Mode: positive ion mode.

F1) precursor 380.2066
{95.0857, 0.12}(C7H11+)  {107.0856, 0.12}(C8H11+)  {119.0856, 0.12}(C9H11+)  {157.1013, 0.15}(C12H13+)  {171.1170, 0.14}(C13H15+)  {185.1325, 0.13}(C14H17+)  {243.1376, 0.12}(C16H19O2+)  {257.1537, 0.16}(C17H21O2+)  {271.1692, 0.22}(C18H23O2+)  {281.1534, 0.18}(C19H21O2+)  {285.1483, 0.16}(C18H21O3+)  {299.1642, 0.45}(C19H23O3+)  {303.1591, 0.18}(C18H23O4+)  {317.1382, 0.14}(C18H21O5+)  {317.1747, 0.46}(C19H25O4+)  {327.1590, 0.41}(C20H23O4+)  {345.1323, 0.16}  {345.1696, 0.94}(C20H25O5+)  {345.2067, 0.13}  {363.1418, 0.20}  {363.1803, 1.00}(C20H27O6+)  {380.2096, 0.25}(C20H30NO6+ (precursor))
Interpretation: Likely formula C20H26O6 ([M+NH4]+, ion C20H30NO6+). (p = 0.97). RT 7.3 min.

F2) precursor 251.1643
{105.0699, 0.04}(C8H9+)  {107.0855, 0.05}(C8H11+)  {109.1012, 0.04}(C8H13+)  {119.0855, 0.07}(C9H11+)  {121.1011, 0.04}(C9H13+)  {131.0856, 0.11}(C10H11+)  {133.1012, 0.04}(C10H13+)  {145.1012, 0.16}(C11H13+)  {147.1170, 0.04}(C11H15+)  {149.0962, 0.04}(C10H13O+)  {159.1169, 0.06}(C12H15+)  {173.1326, 0.52}(C13H17+)  {177.1274, 0.15}(C12H17O+)  {182.0495, 0.04}  {183.0530, 0.05}  {191.1069, 0.05}(C12H15O2+)  {191.1430, 0.12}(C13H19O+)  {205.1222, 0.04}  {219.1380, 1.00}(C14H19O2+)  {233.1180, 0.05}  {233.1535, 0.07}(C15H21O2+)  {251.1636, 0.20}(C15H23O3+ (precursor))
Interpretation: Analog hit: Methyl jasmonate | CCC=CCC1C(=O)CCC1CC(=O)OC | [M+H]+ | delta +26.0157 | +C2H2. Likely C15H22O3, observed as [M+H]+. Reads as C2H2 more (two carbons and a double bond). Treat the relationship as a lead only. RT 7.5 min.

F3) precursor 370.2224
{107.0856, 0.05}(C8H11+)  {119.0856, 0.06}(C9H11+)  {133.1013, 0.05}(C10H13+)  {161.0964, 0.05}(C11H13O+)  {187.1119, 0.09}(C13H15O+)  {205.1224, 0.14}(C13H17O2+)  {215.1072, 0.07}  {233.1174, 0.15}  {251.1281, 0.11}(C14H19O4+)  {271.1691, 0.08}(C18H23O2+)  {275.1277, 0.05}(C16H19O4+)  {275.1642, 0.05}(C17H23O3+)  {289.1437, 0.05}(C17H21O4+)  {289.1794, 0.10}(C18H25O3+)  {307.1536, 0.08}(C17H23O5+)  {307.1903, 0.10}(C18H27O4+)  {317.1747, 0.13}(C19H25O4+)  {321.1328, 0.05}  {335.1487, 0.11}  {335.1853, 1.00}(C19H27O5+)  {353.1582, 0.08}  {353.1961, 0.18}(C19H29O6+)
Interpretation: Likely formula C19H28O6 ([M+NH4]+, ion C19H32NO6+). (p = 0.97). RT 7.5 min.

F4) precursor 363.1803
{93.0699, 0.33}(C7H9+)  {95.0856, 0.34}(C7H11+)  {107.0856, 0.35}(C8H11+)  {109.0649, 0.33}(C7H9O+)  {119.0855, 0.36}(C9H11+)  {121.1013, 0.33}(C9H13+)  {133.1012, 0.35}(C10H13+)  {145.1012, 0.31}(C11H13+)  {157.1014, 0.33}(C12H13+)  {159.1167, 0.31}(C12H15+)  {161.0963, 0.31}(C11H13O+)  {171.1170, 0.37}(C13H15+)  {173.0960, 0.30}(C12H13O+)  {239.1434, 0.31}(C17H19O+)  {257.1539, 0.30}(C17H21O2+)  {271.1693, 0.30}(C18H23O2+)  {285.1489, 0.39}(C18H21O3+)  {299.1642, 0.51}(C19H23O3+)  {317.1750, 0.47}(C19H25O4+)  {327.1591, 0.47}(C20H23O4+)  {345.1697, 0.79}(C20H25O5+)  {363.1802, 1.00}(C20H27O6+ (precursor))
Interpretation: Ion formula C20H27O6+; adduct and structure open. (p = 1.00). RT 7.3 min.

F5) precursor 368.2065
{101.0597, 1.00}(C5H9O2+)  {107.0854, 0.08}(C8H11+)  {119.0855, 0.08}(C9H11+)  {121.1012, 0.08}(C9H13+)  {133.1012, 0.10}(C10H13+)  {159.1169, 0.09}(C12H15+)  {231.1379, 0.10}(C15H19O2+)  {259.1695, 0.11}(C17H23O2+)  {269.1539, 0.10}(C18H21O2+)  {273.1488, 0.11}(C17H21O3+)  {287.1645, 0.23}(C18H23O3+)  {291.1596, 0.09}(C17H23O4+)  {305.1390, 0.08}(C17H21O5+)  {305.1751, 0.22}(C18H25O4+)  {315.1594, 0.22}(C19H23O4+)  {315.1961, 0.14}  {319.1545, 0.10}(C18H23O5+)  {333.1328, 0.11}  {333.1700, 0.48}(C19H25O5+)  {333.2063, 0.12}  {351.1433, 0.13}  {351.1809, 0.39}(C19H27O6+)
Interpretation: Likely formula C19H26O6 ([M+NH4]+, ion C19H30NO6+). (p = 0.99). RT 7.4 min.

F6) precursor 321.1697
{81.0700, 0.28}(C6H9+)  {93.0699, 0.29}(C7H9+)  {95.0855, 0.31}(C7H11+)  {105.0699, 0.35}(C8H9+)  {107.0855, 0.50}(C8H11+)  {109.0648, 0.30}(C7H9O+)  {119.0855, 0.33}(C9H11+)  {133.1011, 0.32}(C10H13+)  {145.1012, 0.39}(C11H13+)  {157.1012, 0.31}(C12H13+)  {159.1168, 0.32}(C12H15+)  {171.1168, 0.29}(C13H15+)  {201.1273, 0.28}(C14H17O+)  {215.1432, 0.32}(C15H19O+)  {243.1378, 0.41}(C16H19O2+)  {257.1538, 0.49}(C17H21O2+)  {261.1487, 0.44}(C16H21O3+)  {275.1642, 0.41}(C17H23O3+)  {285.1488, 0.39}(C18H21O3+)  {303.1593, 0.83}(C18H23O4+)  {303.1953, 0.27}  {321.1698, 1.00}(C18H25O5+ (precursor))
Interpretation: Likely formula C18H24O5 ([M+H]+, ion C18H25O5+). (p = 0.90). RT 7.4 min.

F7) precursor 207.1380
{93.0699, 0.16}(C7H9+)  {105.0699, 0.24}(C8H9+)  {107.0855, 0.28}(C8H11+)  {109.0648, 0.18}(C7H9O+)  {109.1012, 0.34}(C8H13+)  {119.0855, 0.38}(C9H11+)  {121.1011, 0.28}(C9H13+)  {123.0804, 0.20}(C8H11O+)  {123.1167, 0.13}(C9H15+)  {133.1011, 0.17}(C10H13+)  {145.1012, 0.15}(C11H13+)  {147.0804, 0.27}(C10H11O+)  {147.1168, 0.69}(C11H15+)  {149.0961, 0.28}(C10H13O+)  {151.0754, 0.46}(C9H11O2+)  {161.0961, 0.14}(C11H13O+)  {161.1325, 0.24}(C12H17+)  {165.1273, 0.38}(C11H17O+)  {171.1169, 0.14}(C13H15+)  {179.1428, 0.16}(C12H19O+)  {189.1273, 0.69}(C13H17O+)  {207.1379, 1.00}(C13H19O2+ (precursor))
Interpretation: Ion formula C13H19O2+; adduct and structure open. (p = 1.00). RT 7.3 min.

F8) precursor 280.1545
{117.0546, 0.05}(C5H9O3+)  {129.0700, 0.02}  {129.0910, 0.03}  {143.0856, 1.00}(C11H11+)  {171.1169, 0.16}(C13H15+)  {189.0910, 0.69}(C12H13O2+)  {199.1118, 0.08}(C14H15O+)  {217.1225, 0.30}(C14H17O2+)  {220.1894, 0.06}  {245.1173, 0.08}(C15H17O3+)  {248.1840, 0.06}  {263.1279, 0.23}(C15H19O4+)
Interpretation: Likely formula C15H18O4 ([M+NH4]+, ion C15H22NO4+). (p = 0.99). RT 7.5 min.

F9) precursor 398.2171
{107.0855, 0.17}(C8H11+)  {117.0910, 0.17}(C6H13O2+)  {121.1012, 0.15}(C9H13+)  {133.1013, 0.14}(C10H13+)  {143.1067, 1.00}(C8H15O2+)  {171.1166, 0.15}(C13H15+)  {217.1226, 0.15}(C14H17O2+)  {243.1381, 0.18}  {257.1534, 0.16}(C17H21O2+)  {285.1496, 0.24}  {299.1654, 0.18}  {303.1601, 0.25}(C18H23O4+)  {317.1758, 0.36}(C19H25O4+)  {321.1708, 0.22}  {331.1551, 0.22}(C19H23O5+)  {335.1866, 0.34}  {345.1707, 0.38}(C20H25O5+)  {349.1659, 0.20}  {363.1429, 0.14}  {363.1813, 0.60}(C20H27O6+)  {381.1532, 0.14}  {381.1920, 0.37}(C20H29O7+)
Interpretation: Likely formula C20H28O7 ([M+NH4]+, ion C20H32NO7+). (p = 0.96). RT 7.6 min.

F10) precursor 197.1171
{81.0701, 0.04}  {91.0543, 0.12}(C7H7+)  {93.0699, 0.41}(C7H9+)  {95.0492, 0.14}(C6H7O+)  {95.0855, 0.06}(C7H11+)  {103.0543, 0.08}(C8H7+)  {103.0754, 0.34}(C5H11O2+)  {105.0700, 0.03}  {107.0855, 0.03}  {109.1013, 0.05}(C8H13+)  {119.0857, 0.05}(C9H11+)  {121.0648, 1.00}(C8H9O+)  {123.0805, 0.04}  {133.1013, 0.04}  {135.1169, 0.03}  {137.0961, 0.07}(C9H13O+)  {151.1118, 0.03}  {161.0964, 0.03}  {165.0911, 0.11}(C10H13O2+)  {179.1067, 0.06}(C11H15O2+)  {179.1429, 0.03}  {197.1164, 0.07}(C11H17O3+ (precursor))
Interpretation: Ion formula C11H17O3+; adduct and structure open. (p = 1.00). RT 7.5 min.

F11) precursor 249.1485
{105.0699, 0.08}(C8H9+)  {107.0855, 0.09}(C8H11+)  {109.0284, 0.46}(C6H5O2+)  {119.0856, 0.10}(C9H11+)  {133.1013, 0.08}(C10H13+)  {143.0854, 0.09}(C11H11+)  {145.1012, 0.10}(C11H13+)  {147.0806, 0.08}(C10H11O+)  {157.1013, 0.11}(C12H13+)  {161.0961, 0.12}(C11H13O+)  {171.1168, 0.09}(C13H15+)  {175.0752, 0.13}(C11H11O2+)  {185.0962, 0.08}(C13H13O+)  {185.1324, 0.08}(C14H17+)  {189.0910, 0.17}(C12H13O2+)  {189.1273, 0.14}(C13H17O+)  {203.1066, 0.10}(C13H15O2+)  {203.1431, 0.12}(C14H19O+)  {213.1274, 0.09}(C15H17O+)  {231.1018, 0.16}  {231.1378, 0.34}(C15H19O2+)  {249.1484, 1.00}(C15H21O3+ (precursor))
Interpretation: Likely formula C15H20O3 ([M+H]+, ion C15H21O3+). (p = 0.85). RT 7.4 min.
Chance of each structure for C15H20O3 [M+H]+: parthenolide, C=C1C(=O)OC2C1CCC(C)=CCCC1(C)OC21: 0.16 | Glechomafuran, Cc1coc2c1CC1OC1(C)CCC1OC1(C)C2: 0.04 | CC12COC3c4cocc4CC(C)(O)C(C1)C3C2: 0.03 | Damsin, C=C1C(=O)OC2C1CCC(C)C1CCC(=O)C12C: 0.03 | something else: 0.74

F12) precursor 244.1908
{81.0700, 0.09}(C6H9+)  {83.0856, 0.07}(C6H11+)  {93.0699, 0.03}  {95.0855, 0.07}(C7H11+)  {97.0648, 0.02}  {97.1012, 0.05}(C7H13+)  {107.0855, 0.07}(C8H11+)  {111.0804, 0.03}  {121.1011, 0.06}(C9H13+)  {124.1120, 0.03}  {138.1277, 0.02}  {163.1481, 0.16}(C12H19+)  {173.1325, 0.05}(C13H17+)  {180.1746, 0.32}(C12H22N+)  {181.1586, 0.06}(C12H21O+)  {198.1851, 0.05}(C12H24NO+)  {208.1695, 0.15}(C13H22NO+)  {226.1801, 1.00}(C13H24NO2+)
Interpretation: Likely formula C13H25NO3 ([M+H]+, ion C13H26NO3+). Likely class: Fatty Acyls. (p = 0.99). RT 7.4 min.
Chance of each structure for C13H25NO3 [M+H]+: 13-amino-13-oxotridecanoic acid, NC(=O)CCCCCCCCCCCC(=O)O (in silico): 0.21 | something else: 0.79

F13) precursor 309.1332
{151.0753, 0.18}(C9H11O2+)  {171.0799, 0.17}(C12H11O+)  {179.0703, 0.16}(C10H11O3+)  {189.0910, 0.24}(C12H13O2+)  {195.1016, 0.42}(C11H15O3+)  {197.0807, 0.60}(C10H13O4+)  {199.0754, 0.45}(C13H11O2+)  {203.1065, 0.25}(C13H15O2+)  {213.0911, 0.17}(C14H13O2+)  {217.0861, 0.47}(C13H13O3+)  {227.0702, 0.22}(C14H11O3+)  {231.1016, 1.00}(C14H15O3+)  {241.0858, 0.19}(C15H13O3+)  {247.0964, 0.24}(C14H15O4+)  {249.1122, 0.19}(C14H17O4+)  {259.0964, 0.43}(C15H15O4+)  {263.1277, 0.47}(C15H19O4+)  {273.1120, 0.20}(C16H17O4+)  {277.1070, 0.18}(C15H17O5+)  {291.1226, 0.62}(C16H19O5+)  {291.1588, 0.18}  {309.1327, 0.23}(C16H21O6+ (precursor))
Interpretation: Likely formula C16H20O6 ([M+H]+, ion C16H21O6+). (p = 0.98). RT 7.4 min.
Chance of each structure for C16H20O6 [M+H]+: COC1=C(OC)C(=O)C(CCC2(C)CCC(=O)O2)=C(C)C1=O: 0.30 | COC1=C(OC)C(=O)C(CC=C(C)CCC(=O)O)=C(C)C1=O: 0.17 | COCC12C(=O)C(OC)=CC(=O)C1CC=C(C)C2CC(=O)O: 0.09 | C=CCC1=C(C(C)(C)CC(=O)O)C(=O)C(OC)=C(OC)C1=O: 0.04 | something else: 0.40

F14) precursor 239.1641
{93.0699, 0.08}(C7H9+)  {95.0855, 0.06}(C7H11+)  {101.0597, 0.11}(C5H9O2+)  {105.0698, 0.07}(C8H9+)  {107.0855, 0.10}(C8H11+)  {119.0855, 0.09}(C9H11+)  {121.1011, 0.28}(C9H13+)  {123.0804, 1.00}(C8H11O+)  {133.1012, 0.13}(C10H13+)  {135.1168, 0.07}(C10H15+)  {139.1118, 0.06}(C9H15O+)  {161.0961, 0.12}(C11H13O+)  {161.1323, 0.06}(C12H17+)  {163.1118, 0.11}(C11H15O+)  {165.0909, 0.06}(C10H13O2+)  {179.1066, 0.21}(C11H15O2+)  {181.1224, 0.06}(C11H17O2+)  {193.1222, 0.06}(C12H17O2+)  {203.1431, 0.06}(C14H19O+)  {221.1174, 0.07}  {221.1535, 0.14}(C14H21O2+)  {239.1633, 0.17}(C14H23O3+ (precursor))
Interpretation: Likely formula C14H22O3 ([M+H]+, ion C14H23O3+). (p = 0.87). RT 7.4 min.

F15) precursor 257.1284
{95.0855, 0.04}(C7H11+)  {119.0855, 0.05}(C9H11+)  {133.1013, 0.03}(C10H13+)  {179.1066, 0.04}(C11H15O2+)  {184.1119, 0.08}(C13H14N+)  {197.0825, 0.06}  {200.0942, 0.11}(C12H12N2O+•)  {201.1027, 0.03}(C12H13N2O+)  {201.1390, 0.08}(C13H17N2+)  {207.1021, 0.03}  {212.1071, 0.18}(C14H14NO+)  {213.0666, 0.06}(C12H9N2O2+)  {214.1075, 0.05}  {227.0817, 0.05}(C13H11N2O2+)  {228.0891, 0.39}(C13H12N2O2+•)  {229.0982, 0.36}(C13H13N2O2+)  {229.1337, 0.66}(C14H17N2O+)  {239.1183, 0.05}(C15H15N2O+)  {240.1023, 0.07}(C15H14NO2+)  {241.0973, 0.08}(C14H13N2O2+)  {242.1051, 0.52}(C14H14N2O2+•)  {257.1289, 1.00}(C15H17N2O2+ (precursor))
Interpretation: Ion formula C15H17N2O2+; adduct and structure open. (p = 1.00). RT 7.4 min.

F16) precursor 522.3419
{81.0701, 0.04}(C6H9+)  {89.0598, 0.06}  {93.0700, 0.06}(C7H9+)  {95.0491, 0.03}(C6H7O+)  {95.0857, 0.03}(C7H11+)  {99.0441, 0.09}(C5H7O2+)  {105.0698, 0.03}(C8H9+)  {107.0856, 0.03}(C8H11+)  {109.0649, 0.03}(C7H9O+)  {110.0965, 0.55}(C7H12N+)  {119.0856, 0.02}(C9H11+)  {123.0803, 0.02}(C8H11O+)  {133.0859, 0.03}  {133.1008, 0.03}(C10H13+)  {135.0803, 0.02}(C9H11O+)  {149.0234, 0.03}(C8H5O3+)  {165.0912, 0.03}(C10H13O2+)  {416.3162, 0.07}(C26H42NO3+)  {434.3265, 0.16}(C26H44NO4+)  {486.3219, 0.04}(C29H44NO5+)  {504.3325, 0.17}(C29H46NO6+)  {522.3430, 1.00}(C29H48NO7+ (precursor))
Interpretation: Ion formula C29H48NO7+; adduct and structure open. (p = 0.99). RT 7.6 min.

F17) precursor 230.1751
{79.0544, 0.03}  {81.0700, 0.04}(C6H9+)  {83.0856, 0.02}  {93.0699, 0.06}(C7H9+)  {95.0855, 0.04}  {97.0649, 0.06}(C6H9O+)  {107.0855, 0.07}(C8H11+)  {109.1012, 0.02}  {111.0804, 0.02}  {111.1168, 0.02}  {121.1012, 0.03}  {135.1168, 0.35}(C10H15+)  {145.1012, 0.04}  {152.1434, 0.18}(C10H18N+)  {153.1274, 0.22}(C10H17O+)  {163.1118, 0.07}(C11H15O+)  {170.1540, 0.07}(C10H20NO+)  {180.1383, 0.12}(C11H18NO+)  {181.1223, 0.02}  {198.1488, 1.00}(C11H20NO2+)
Interpretation: Likely formula C12H23NO3 ([M+H]+, ion C12H24NO3+). (p = 1.00). RT 7.5 min.

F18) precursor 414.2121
{93.0698, 0.29}(C7H9+)  {107.0855, 0.34}(C8H11+)  {119.0857, 0.29}(C9H11+)  {133.1011, 0.29}(C10H13+)  {255.1385, 0.34}(C17H19O2+)  {259.1327, 0.30}  {273.1497, 0.36}  {287.1289, 0.31}  {301.1447, 0.52}  {315.1600, 0.35}(C19H23O4+)  {319.1549, 0.52}(C18H23O5+)  {329.1389, 0.31}(C19H21O5+)  {333.1706, 0.57}(C19H25O5+)  {337.1657, 0.32}(C18H25O6+)  {347.1497, 0.47}(C19H23O6+)  {351.1816, 0.44}  {361.1650, 0.56}(C20H25O6+)  {361.2028, 0.37}  {365.1608, 0.49}  {379.1759, 1.00}(C20H27O7+)  {379.2141, 0.35}  {397.1869, 0.40}(C20H29O8+)
Interpretation: Likely formula C20H28O8 ([M+NH4]+, ion C20H32NO8+). (p = 0.98). RT 7.4 min.

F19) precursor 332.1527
{85.1012, 0.09}(C6H13+)  {131.0855, 0.08}(C10H11+)  {145.1012, 0.10}(C11H13+)  {159.1169, 0.08}(C12H15+)  {171.0110, 0.39}(C7H7O3S+)  {183.1168, 0.07}(C14H15+)  {184.1246, 0.30}(C14H16+•)  {185.0266, 1.00}(C8H9O3S+)  {195.0474, 0.08}  {199.0423, 0.43}(C9H11O3S+)  {209.0630, 0.09}  {213.0579, 0.34}(C10H13O3S+)  {223.0427, 0.07}  {227.0737, 0.25}(C11H15O3S+)  {241.0892, 0.24}(C12H17O3S+)  {255.1044, 0.06}(C13H19O3S+)  {265.0892, 0.29}(C14H17O3S+)  {279.1051, 0.08}(C15H19O3S+)  {283.0996, 0.16}(C14H19O4S+)  {297.1513, 0.07}  {301.1104, 0.15}(C14H21O5S+)  {315.1257, 0.08}(C15H23O5S+)
Interpretation: Best ion formula, uncertain: C15H26NO5S+. (p = 0.85). RT 7.5 min.

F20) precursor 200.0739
{91.0542, 0.58}(C7H7+)  {107.0491, 0.08}(C7H7O+)  {109.0648, 1.00}(C7H9O+)  {119.0604, 0.23}  {124.0518, 0.03}  {155.0161, 0.88}(C7H7O2S+)  {200.0735, 0.07}(C9H14NO2S+ (precursor))
Interpretation: Ion formula C9H14NO2S+; adduct and structure open. Likely class: Benzene and substituted derivatives. (p = 1.00). RT 7.3 min.

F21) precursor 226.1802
{79.0544, 0.07}(C6H7+)  {81.0701, 0.32}(C6H9+)  {83.0857, 0.24}(C6H11+)  {93.0699, 0.12}(C7H9+)  {95.0855, 0.26}(C7H11+)  {97.0648, 0.07}(C6H9O+)  {97.1012, 0.16}(C7H13+)  {100.0757, 0.06}(C5H10NO+)  {107.0855, 0.22}(C8H11+)  {109.1012, 0.06}(C8H13+)  {111.0804, 0.07}(C7H11O+)  {121.1012, 0.19}(C9H13+)  {124.1121, 0.08}(C8H14N+)  {135.1168, 0.06}(C10H15+)  {138.1277, 0.06}(C9H16N+)  {163.1481, 0.38}(C12H19+)  {173.1326, 0.10}(C13H17+)  {180.1747, 0.84}(C12H22N+)  {181.1586, 0.12}(C12H21O+)  {198.1852, 0.10}  {208.1696, 0.19}(C13H22NO+)  {226.1801, 1.00}(C13H24NO2+ (precursor))
Interpretation: Level 3: related to the [M+H-H2O]+ ion of Brassylic acid, O=C(O)CCCCCCCCCCCC(=O)O, with +HN -O (-0.9840 Da). That gives C13H24NO2+. Probably O replaced by NH (such as acid to amide); the site is not known. The link is tentative. RT 7.4 min.

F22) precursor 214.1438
{81.0701, 0.17}(C6H9+)  {83.0857, 0.04}(C6H11+)  {85.0648, 0.05}(C5H9O+)  {91.0543, 0.07}(C7H7+)  {93.0700, 0.21}(C7H9+)  {95.0493, 0.05}(C6H7O+)  {95.0856, 0.41}(C7H11+)  {97.0648, 0.05}(C6H9O+)  {103.0754, 0.90}(C5H11O2+)  {109.1014, 0.08}(C8H13+)  {119.0857, 0.05}(C9H11+)  {121.0649, 1.00}(C8H9O+)  {133.1015, 0.04}(C10H13+)  {135.1168, 0.03}  {137.1326, 0.05}(C10H17+)  {151.1485, 0.03}  {161.1327, 0.20}  {164.1517, 0.03}  {165.0911, 0.36}(C10H13O2+)  {179.1431, 0.11}  {197.1174, 0.26}(C11H17O3+)  {197.1536, 0.03}
Interpretation: Ion formula C11H20NO3+; adduct and structure open. (p = 1.00). RT 7.5 min.

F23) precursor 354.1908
{93.0700, 0.17}(C7H9+)  {107.0856, 0.19}(C8H11+)  {143.1068, 0.25}(C8H15O2+)  {145.1012, 0.17}(C11H13+)  {171.1165, 0.20}(C13H15+)  {213.1274, 0.19}(C15H17O+)  {217.1225, 0.18}(C14H17O2+)  {231.1379, 0.26}(C15H19O2+)  {241.1229, 0.19}(C16H17O2+)  {245.1538, 0.34}(C16H21O2+)  {259.1331, 0.34}(C16H19O3+)  {273.1488, 0.48}(C17H21O3+)  {273.1847, 0.26}  {277.1436, 0.21}(C16H21O4+)  {291.1593, 0.53}(C17H23O4+)  {301.1435, 0.38}(C18H21O4+)  {301.1799, 0.32}  {305.1385, 0.25}(C17H21O5+)  {319.1542, 0.99}(C18H23O5+)  {319.1909, 0.44}  {337.1647, 1.00}(C18H25O6+)  {337.2015, 0.22}
Interpretation: Likely formula C18H24O6 ([M+NH4]+, ion C18H28NO6+). (p = 0.97). RT 7.4 min.

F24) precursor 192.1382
{91.0542, 0.03}  {100.0757, 0.14}(C5H10NO+ (*C(=O)N(CC)CC))  {109.0648, 0.02}  {119.0491, 0.80}(C8H7O+ (*C(=O)c1cccc(C)c1))  {192.1382, 1.00}(C12H18NO+ (precursor))
Interpretation: Best structure, with high confidence: DEET, CCN(CC)C(=O)c1cccc(C)c1 (C12H17NO, [M+H]+). (p = 0.94). RT 7.6 min.
Chance of each structure for C12H17NO [M+H]+: DEET, CCN(CC)C(=O)c1cccc(C)c1: 0.94 | something else: 0.06

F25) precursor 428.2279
{93.0699, 0.50}(C7H9+)  {95.0854, 0.38}(C7H11+)  {107.0855, 0.55}(C8H11+)  {109.1011, 0.37}(C8H13+)  {119.0856, 0.50}(C9H11+)  {121.1012, 0.39}(C9H13+)  {133.1010, 0.40}(C10H13+)  {135.0803, 0.38}(C9H11O+)  {287.1642, 0.42}(C18H23O3+)  {301.1437, 0.38}(C18H21O4+)  {315.1591, 0.51}(C19H23O4+)  {329.1748, 0.46}(C20H25O4+)  {333.1698, 0.61}(C19H25O5+)  {343.1540, 0.41}(C20H23O5+)  {347.1852, 0.71}(C20H27O5+)  {361.1646, 0.53}(C20H25O6+)  {365.1996, 0.46}  {375.1796, 0.69}(C21H27O6+)  {375.2183, 0.38}  {379.1777, 0.57}  {393.1913, 1.00}(C21H29O7+)  {411.2074, 0.42}
Interpretation: Likely formula C21H30O8 ([M+NH4]+, ion C21H34NO8+). (p = 0.96). RT 7.6 min.

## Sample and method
Source given for the study: environmental samples
Acquired on: Q Exactive
Study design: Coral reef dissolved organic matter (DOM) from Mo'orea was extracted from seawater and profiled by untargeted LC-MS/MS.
Material: seawater DOM (PPL extract)
Setting: coral reef, Mo'orea
Method: Q Exactive LC-MS/MS, PPL extract
Dataset: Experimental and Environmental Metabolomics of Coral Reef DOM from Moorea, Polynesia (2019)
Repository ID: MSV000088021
